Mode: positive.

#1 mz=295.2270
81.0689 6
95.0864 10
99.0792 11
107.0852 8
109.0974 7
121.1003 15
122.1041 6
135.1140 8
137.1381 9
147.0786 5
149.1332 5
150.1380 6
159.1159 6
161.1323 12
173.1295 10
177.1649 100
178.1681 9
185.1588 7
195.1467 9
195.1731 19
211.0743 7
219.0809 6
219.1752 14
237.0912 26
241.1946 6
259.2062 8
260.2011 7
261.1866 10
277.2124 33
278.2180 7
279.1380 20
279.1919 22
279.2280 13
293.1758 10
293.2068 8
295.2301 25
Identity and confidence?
Ion formula C18H31O3+; adduct and structure open. Confidence 0.95. tR 5.0 min.
Ranked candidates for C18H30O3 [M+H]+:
CC=C(C)C(=O)OC(C)CCC1=C(C)CC(O)CC1(C)C (in silico) (0.05)
none of these (0.95)
Peaks:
m/z 81.0689 C6H9+
m/z 95.0864 C7H11+
m/z 99.0792 C6H11O+
m/z 107.0852 C8H11+
m/z 121.1003 C9H13+
m/z 149.1332 C11H17+
m/z 159.1159 C12H15+
m/z 161.1323 C12H17+
m/z 177.1649 C13H21+
m/z 195.1731 C13H23O+
m/z 219.1752 C15H23O+ loss of C3H8O2
m/z 241.1946 C18H25+ loss of 3 H2O
m/z 259.2062 C18H27O+ loss of 2 H2O
m/z 261.1866 C17H25O2+ loss of CH6O

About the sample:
Species named by the depositors: Homo sapiens
MS platform: maXis
Preparation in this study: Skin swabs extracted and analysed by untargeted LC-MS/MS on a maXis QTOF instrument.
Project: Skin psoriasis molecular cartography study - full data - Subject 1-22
